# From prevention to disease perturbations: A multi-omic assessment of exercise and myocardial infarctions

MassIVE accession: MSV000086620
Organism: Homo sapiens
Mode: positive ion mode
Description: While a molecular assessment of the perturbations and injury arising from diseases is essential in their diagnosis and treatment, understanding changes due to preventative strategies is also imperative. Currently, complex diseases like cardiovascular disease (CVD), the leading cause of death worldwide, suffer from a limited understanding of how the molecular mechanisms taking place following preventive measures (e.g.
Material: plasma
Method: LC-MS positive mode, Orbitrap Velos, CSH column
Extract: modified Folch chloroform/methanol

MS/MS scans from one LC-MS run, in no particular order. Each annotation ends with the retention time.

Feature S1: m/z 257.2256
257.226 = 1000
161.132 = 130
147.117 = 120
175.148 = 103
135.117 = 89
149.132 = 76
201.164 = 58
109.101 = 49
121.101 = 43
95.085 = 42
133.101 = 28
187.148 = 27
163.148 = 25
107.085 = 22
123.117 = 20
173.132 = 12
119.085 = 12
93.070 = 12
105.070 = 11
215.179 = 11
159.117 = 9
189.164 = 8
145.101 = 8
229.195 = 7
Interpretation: The ion is C19H29+. Class: Steroids and steroid derivatives. Estimated probability 1.00. RT 28.4 min.
Peaks:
257.226 precursor
229.195 C17H25+ (loss of C2H4)
215.179 C16H23+ (loss of C3H6)
201.164 C15H21+ (loss of C4H8)
189.164 C14H21+ (loss of C5H8)
187.148 C14H19+ (loss of C5H10)
175.148 C13H19+ (loss of C6H10)
173.132 C13H17+ (loss of C6H12)
163.148 C12H19+ (loss of C7H10)
161.132 C12H17+ (loss of C7H12)
159.117 C12H15+ (loss of C7H14)
149.132 C11H17+
147.117 C11H15+
145.101 C11H13+
135.117 C10H15+
133.101 C10H13+
123.117 C9H15+
121.101 C9H13+
119.085 C9H11+
109.101 C8H13+
107.085 C8H11+
105.070 C8H9+
95.085 C7H11+
93.070 C7H9+
Structure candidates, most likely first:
Androstane-3,17-diol, CC12CCC3C(CCC4CC(O)CCC43C)C1CCC2O as [M+H-2H2O]+: 0.13
CC12CCCC1C1CC=C3CC(O)CCC3(C)C1CC2 as [M+H-H2O]+: 0.09
CC12CCCC=C1CCC1C2CCC2(C)C(O)CCC12 as [M+H-H2O]+: 0.09
something else: 0.69

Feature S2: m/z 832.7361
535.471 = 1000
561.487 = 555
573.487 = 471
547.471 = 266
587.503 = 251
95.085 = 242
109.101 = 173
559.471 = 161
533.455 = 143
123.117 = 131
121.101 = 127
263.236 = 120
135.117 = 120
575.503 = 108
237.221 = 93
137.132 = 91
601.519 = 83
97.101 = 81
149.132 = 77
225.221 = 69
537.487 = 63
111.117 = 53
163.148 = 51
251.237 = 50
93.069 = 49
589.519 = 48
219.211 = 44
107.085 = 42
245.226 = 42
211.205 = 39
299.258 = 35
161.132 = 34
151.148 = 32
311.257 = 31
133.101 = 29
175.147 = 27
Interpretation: [M+NH4]+ of TG 49:3, C52H94O6 (rule-based lipid annotation). RT 26.8 min.
Peaks:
601.519 C39H69O4+
589.519 C38H69O4+
587.503 C38H67O4+
575.503 C37H67O4+
573.487 C37H65O4+
561.487 C36H65O4+
559.471 C36H63O4+
547.471 C35H63O4+
537.487 C34H65O4+
535.471 C34H63O4+
533.455 C34H61O4+
263.236 C18H31O+
251.237 C17H31O+
245.226 C18H29+
237.221 C16H29O+
225.221 C15H29O+
219.211 C16H27+
163.148 C12H19+
149.132 C11H17+
137.132 C10H17+
135.117 C10H15+
123.117 C9H15+
121.101 C9H13+
111.117 C8H15+
109.101 C8H13+
107.085 C8H11+
97.101 C7H13+
95.085 C7H11+
93.069 C7H9+

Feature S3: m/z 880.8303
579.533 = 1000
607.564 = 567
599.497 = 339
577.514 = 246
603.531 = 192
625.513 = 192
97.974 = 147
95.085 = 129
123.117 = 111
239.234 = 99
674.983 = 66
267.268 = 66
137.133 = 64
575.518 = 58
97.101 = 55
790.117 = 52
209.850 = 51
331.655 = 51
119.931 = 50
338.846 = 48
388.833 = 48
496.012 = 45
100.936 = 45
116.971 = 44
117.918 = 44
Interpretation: triacylglycerol; TG 52:0; C55H106O6; [M+NH4]+. RT 29.2 min.
Peaks:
607.564 C39H75O4+
579.533 C37H71O4+
267.268 C18H35O+
137.133 C10H17+
123.117 C9H15+
97.101 C7H13+
95.085 C7H11+

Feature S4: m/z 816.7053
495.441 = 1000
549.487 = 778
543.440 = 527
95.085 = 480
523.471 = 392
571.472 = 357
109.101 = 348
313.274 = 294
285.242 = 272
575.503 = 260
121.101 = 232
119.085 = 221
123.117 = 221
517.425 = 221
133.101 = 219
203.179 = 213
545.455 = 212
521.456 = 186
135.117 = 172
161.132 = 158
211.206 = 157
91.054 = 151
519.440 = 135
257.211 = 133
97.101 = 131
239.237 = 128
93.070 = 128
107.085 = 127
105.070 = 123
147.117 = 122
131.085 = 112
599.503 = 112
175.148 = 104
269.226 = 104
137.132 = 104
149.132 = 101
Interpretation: Level 3: TG 48:4 | C51H90O6 | [M+NH4]+. RT 26.4 min.
Peaks:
599.503 C39H67O4+
575.503 C37H67O4+
571.472 C37H63O4+
549.487 C35H65O4+
545.455 C35H61O4+
543.440 C35H59O4+
523.471 C33H63O4+
521.456 C33H61O4+
519.440 C33H59O4+
517.425 C33H57O4+
495.441 C31H59O4+
313.274 C19H37O3+
285.242 C17H33O3+
269.226 C20H29+
257.211 C15H29O3+
239.237 C16H31O+
211.206 C14H27O+
203.179 C15H23+
175.148 C13H19+
161.132 C12H17+
149.132 C11H17+
147.117 C11H15+
137.132 C10H17+
135.117 C10H15+
133.101 C10H13+
131.085 C10H11+
123.117 C9H15+
121.101 C9H13+
119.085 C9H11+
109.101 C8H13+
107.085 C8H11+
105.070 C8H9+
97.101 C7H13+
95.085 C7H11+
93.070 C7H9+
91.054 C7H7+

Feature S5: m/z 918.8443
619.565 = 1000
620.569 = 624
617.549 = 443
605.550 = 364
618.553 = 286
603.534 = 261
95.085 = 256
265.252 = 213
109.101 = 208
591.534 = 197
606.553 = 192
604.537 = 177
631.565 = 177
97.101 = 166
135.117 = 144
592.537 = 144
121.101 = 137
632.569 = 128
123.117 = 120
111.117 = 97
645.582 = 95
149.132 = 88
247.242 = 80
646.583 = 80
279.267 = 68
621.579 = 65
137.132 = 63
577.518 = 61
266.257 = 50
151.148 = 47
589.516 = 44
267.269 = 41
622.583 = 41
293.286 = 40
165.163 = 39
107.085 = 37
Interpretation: Level 3: TG 55:2 | C58H108O6 | [M+NH4]+. RT 28.9 min.
Peaks:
645.582 C42H77O4+
631.565 C41H75O4+
621.579 C40H77O4+
619.565 C40H75O4+
617.549 C40H73O4+
605.550 C39H73O4+
603.534 C39H71O4+
591.534 C38H71O4+
577.518 C37H69O4+
279.267 C19H35O+
267.269 C18H35O+
265.252 C18H33O+
247.242 C18H31+
151.148 C11H19+
149.132 C11H17+
137.132 C10H17+
135.117 C10H15+
123.117 C9H15+
121.101 C9H13+
111.117 C8H15+
109.101 C8H13+
97.101 C7H13+
95.085 C7H11+

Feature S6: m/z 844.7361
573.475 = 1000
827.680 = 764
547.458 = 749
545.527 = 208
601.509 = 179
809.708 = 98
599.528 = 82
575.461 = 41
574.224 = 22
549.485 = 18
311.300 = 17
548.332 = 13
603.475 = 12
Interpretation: The ion is C53H98NO6+. Class: Glycerolipids. Estimated probability 0.93. RT 26.5 min.
Peaks:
573.475 C36H63NO4+•
547.458 C34H61NO4+•
545.527 C37H69O2+

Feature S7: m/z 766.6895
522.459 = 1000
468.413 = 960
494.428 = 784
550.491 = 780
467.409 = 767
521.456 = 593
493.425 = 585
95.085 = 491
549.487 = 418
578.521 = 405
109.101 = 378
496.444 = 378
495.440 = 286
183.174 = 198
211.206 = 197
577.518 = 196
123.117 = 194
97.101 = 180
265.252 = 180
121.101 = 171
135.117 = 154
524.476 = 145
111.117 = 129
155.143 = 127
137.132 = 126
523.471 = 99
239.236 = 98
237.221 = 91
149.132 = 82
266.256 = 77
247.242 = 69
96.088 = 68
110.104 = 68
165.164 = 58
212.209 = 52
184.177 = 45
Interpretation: Level 3: TG 44:1 | C47H88O6 | [M+NH4]+. RT 26.4 min.
Peaks:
577.518 C37H69O4+
549.487 C35H65O4+
523.471 C33H63O4+
521.456 C33H61O4+
495.440 C31H59O4+
493.425 C31H57O4+
467.409 C29H55O4+
265.252 C18H33O+
247.242 C18H31+
239.236 C16H31O+
237.221 C16H29O+
211.206 C14H27O+
183.174 C12H23O+
165.164 C12H21+
155.143 C10H19O+
149.132 C11H17+
137.132 C10H17+
135.117 C10H15+
123.117 C9H15+
121.101 C9H13+
111.117 C8H15+
109.101 C8H13+
97.101 C7H13+
95.085 C7H11+

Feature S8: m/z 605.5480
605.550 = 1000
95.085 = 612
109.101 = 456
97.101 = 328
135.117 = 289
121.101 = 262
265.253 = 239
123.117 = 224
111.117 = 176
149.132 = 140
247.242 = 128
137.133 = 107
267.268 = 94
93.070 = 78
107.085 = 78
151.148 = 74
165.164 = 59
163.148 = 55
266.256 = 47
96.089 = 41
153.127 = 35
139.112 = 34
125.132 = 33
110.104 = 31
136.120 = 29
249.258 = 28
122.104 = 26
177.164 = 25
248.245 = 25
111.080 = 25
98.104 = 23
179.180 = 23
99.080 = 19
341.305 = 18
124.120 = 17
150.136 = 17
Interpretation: The ion is C39H73O4+. Class: Glycerolipids. Estimated probability 0.96. RT 28.5 min.
Peaks:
605.550 precursor
267.268 C18H35O+
265.253 C18H33O+
249.258 C18H33+
247.242 C18H31+
177.164 C13H21+
165.164 C12H21+
163.148 C12H19+
153.127 C10H17O+
151.148 C11H19+
149.132 C11H17+
139.112 C9H15O+
137.133 C10H17+
135.117 C10H15+
125.132 C9H17+
123.117 C9H15+
121.101 C9H13+
111.117 C8H15+
111.080 C7H11O+
109.101 C8H13+
107.085 C8H11+
97.101 C7H13+
95.085 C7H11+
93.070 C7H9+

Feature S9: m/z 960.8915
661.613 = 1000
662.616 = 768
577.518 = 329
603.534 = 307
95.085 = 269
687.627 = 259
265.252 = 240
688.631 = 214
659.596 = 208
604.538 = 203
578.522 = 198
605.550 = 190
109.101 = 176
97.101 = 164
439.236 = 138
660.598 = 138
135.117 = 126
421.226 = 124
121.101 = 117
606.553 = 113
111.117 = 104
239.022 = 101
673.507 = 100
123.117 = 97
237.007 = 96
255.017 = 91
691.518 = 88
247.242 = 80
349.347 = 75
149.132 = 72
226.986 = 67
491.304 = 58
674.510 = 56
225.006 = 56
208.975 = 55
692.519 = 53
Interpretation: [M+NH4]+ of TG 58:2, C61H114O6 (rule-based lipid annotation). Only the total of carbons and double bonds is known. RT 29.9 min.
Peaks:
687.627 C45H83O4+
661.613 C43H81O4+
659.596 C43H79O4+
605.550 C39H73O4+
603.534 C39H71O4+
577.518 C37H69O4+
349.347 C24H45O+
265.252 C18H33O+
247.242 C18H31+
149.132 C11H17+
135.117 C10H15+
123.117 C9H15+
121.101 C9H13+
111.117 C8H15+
109.101 C8H13+
97.101 C7H13+
95.085 C7H11+

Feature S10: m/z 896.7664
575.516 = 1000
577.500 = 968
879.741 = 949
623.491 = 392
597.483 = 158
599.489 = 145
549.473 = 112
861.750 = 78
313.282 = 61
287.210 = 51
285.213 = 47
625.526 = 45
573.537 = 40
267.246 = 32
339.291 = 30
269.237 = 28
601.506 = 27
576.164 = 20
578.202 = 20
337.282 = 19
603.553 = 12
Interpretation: The ion is C57H102NO6+. Class: Glycerolipids. Estimated probability 0.98. RT 27.0 min.
Peaks:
879.741 C57H99O6+ (loss of NH3)
623.491 C40H65NO4+•
599.489 C38H65NO4+•
575.516 C41H67O+
573.537 C42H69+
549.473 C34H63NO4+•

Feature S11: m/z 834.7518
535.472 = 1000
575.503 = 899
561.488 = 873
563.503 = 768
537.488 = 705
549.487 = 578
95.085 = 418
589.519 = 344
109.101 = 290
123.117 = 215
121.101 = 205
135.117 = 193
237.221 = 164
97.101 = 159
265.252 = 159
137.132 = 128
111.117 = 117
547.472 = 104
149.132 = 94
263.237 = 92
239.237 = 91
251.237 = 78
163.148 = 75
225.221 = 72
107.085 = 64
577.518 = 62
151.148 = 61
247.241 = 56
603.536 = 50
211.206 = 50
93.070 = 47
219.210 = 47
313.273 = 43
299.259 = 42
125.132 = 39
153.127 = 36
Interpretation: Lipid: TG 49:2 (C52H96O6, [M+NH4]+). Only the total of carbons and double bonds is known. RT 27.2 min.
Peaks:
603.536 C39H71O4+
589.519 C38H69O4+
577.518 C37H69O4+
575.503 C37H67O4+
563.503 C36H67O4+
561.488 C36H65O4+
549.487 C35H65O4+
547.472 C35H63O4+
537.488 C34H65O4+
535.472 C34H63O4+
313.273 C19H37O3+
299.259 C18H35O3+
265.252 C18H33O+
263.237 C18H31O+
251.237 C17H31O+
247.241 C18H31+
239.237 C16H31O+
237.221 C16H29O+
225.221 C15H29O+
219.210 C16H27+
211.206 C14H27O+
163.148 C12H19+
151.148 C11H19+
149.132 C11H17+
137.132 C10H17+
135.117 C10H15+
123.117 C9H15+
121.101 C9H13+
111.117 C8H15+
109.101 C8H13+
107.085 C8H11+
97.101 C7H13+
95.085 C7H11+
93.070 C7H9+

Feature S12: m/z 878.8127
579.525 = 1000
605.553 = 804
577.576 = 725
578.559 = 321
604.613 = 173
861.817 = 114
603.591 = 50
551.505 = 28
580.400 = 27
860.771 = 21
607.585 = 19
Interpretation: [M+NH4]+ of TG 52:1, C55H104O6 (rule-based lipid annotation). RT 28.8 min.

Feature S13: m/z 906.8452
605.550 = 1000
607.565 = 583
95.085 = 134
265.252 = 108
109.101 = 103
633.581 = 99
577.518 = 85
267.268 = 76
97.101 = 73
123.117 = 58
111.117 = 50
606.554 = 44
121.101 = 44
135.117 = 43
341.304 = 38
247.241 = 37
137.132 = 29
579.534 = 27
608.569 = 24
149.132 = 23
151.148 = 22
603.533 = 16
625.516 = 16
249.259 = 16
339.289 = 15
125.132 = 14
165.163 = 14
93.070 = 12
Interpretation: [M+NH4]+ of TG 54:1, C57H108O6 (rule-based lipid annotation). RT 29.3 min.
Peaks:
633.581 C41H77O4+
607.565 C39H75O4+
605.550 C39H73O4+
577.518 C37H69O4+
267.268 C18H35O+
265.252 C18H33O+
135.117 C10H15+
123.117 C9H15+
121.101 C9H13+
111.117 C8H15+
109.101 C8H13+
97.101 C7H13+
95.085 C7H11+

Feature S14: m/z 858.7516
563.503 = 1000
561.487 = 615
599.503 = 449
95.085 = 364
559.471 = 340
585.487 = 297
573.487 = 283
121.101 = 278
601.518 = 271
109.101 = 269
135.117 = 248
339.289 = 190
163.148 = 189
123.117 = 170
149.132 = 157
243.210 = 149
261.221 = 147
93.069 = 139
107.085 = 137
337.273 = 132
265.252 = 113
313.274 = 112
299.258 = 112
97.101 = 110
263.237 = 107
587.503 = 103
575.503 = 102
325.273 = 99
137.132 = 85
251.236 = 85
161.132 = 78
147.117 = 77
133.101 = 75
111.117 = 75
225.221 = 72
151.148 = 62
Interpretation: triacylglycerol; TG 51:4; C54H96O6; [M+NH4]+. RT 27.0 min.
Peaks:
601.518 C39H69O4+
599.503 C39H67O4+
587.503 C38H67O4+
585.487 C38H65O4+
575.503 C37H67O4+
573.487 C37H65O4+
563.503 C36H67O4+
561.487 C36H65O4+
559.471 C36H63O4+
339.289 C21H39O3+
337.273 C21H37O3+
325.273 C20H37O3+
313.274 C19H37O3+
299.258 C18H35O3+
265.252 C18H33O+
263.237 C18H31O+
261.221 C18H29O+
251.236 C17H31O+
243.210 C18H27+
225.221 C15H29O+
163.148 C12H19+
161.132 C12H17+
151.148 C11H19+
149.132 C11H17+
147.117 C11H15+
137.132 C10H17+
135.117 C10H15+
133.101 C10H13+
123.117 C9H15+
121.101 C9H13+
111.117 C8H15+
109.101 C8H13+
107.085 C8H11+
97.101 C7H13+
95.085 C7H11+
93.069 C7H9+

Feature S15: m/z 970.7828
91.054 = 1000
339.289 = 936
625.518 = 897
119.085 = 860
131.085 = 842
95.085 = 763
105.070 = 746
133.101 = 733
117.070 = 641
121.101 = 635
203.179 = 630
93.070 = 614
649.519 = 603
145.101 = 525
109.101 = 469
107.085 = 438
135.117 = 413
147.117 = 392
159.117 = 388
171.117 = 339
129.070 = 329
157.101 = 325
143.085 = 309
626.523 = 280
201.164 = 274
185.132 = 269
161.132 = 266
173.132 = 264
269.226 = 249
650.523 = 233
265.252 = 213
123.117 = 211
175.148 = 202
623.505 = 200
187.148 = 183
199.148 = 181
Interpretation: The ion is C63H104NO6+. Estimated probability 1.00. RT 26.6 min.
Peaks:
649.519 C43H69O4+
625.518 C41H69O4+
339.289 C21H39O3+
269.226 C20H29+
265.252 C18H33O+
203.179 C15H23+
201.164 C15H21+
199.148 C15H19+
187.148 C14H19+
185.132 C14H17+
175.148 C13H19+
173.132 C13H17+
171.117 C13H15+
161.132 C12H17+
159.117 C12H15+
157.101 C12H13+
147.117 C11H15+
145.101 C11H13+
143.085 C11H11+
135.117 C10H15+
133.101 C10H13+
131.085 C10H11+
129.070 C10H9+
123.117 C9H15+
121.101 C9H13+
119.085 C9H11+
117.070 C9H9+
109.101 C8H13+
107.085 C8H11+
105.070 C8H9+
95.085 C7H11+
93.070 C7H9+
91.054 C7H7+

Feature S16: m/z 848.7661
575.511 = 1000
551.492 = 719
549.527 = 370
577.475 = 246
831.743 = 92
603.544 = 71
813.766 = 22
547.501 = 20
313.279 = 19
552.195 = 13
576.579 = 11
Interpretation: The ion is C53H102NO6+. Estimated probability 1.00. RT 27.6 min.
Peaks:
831.743 C53H99O6+ (loss of NH3)
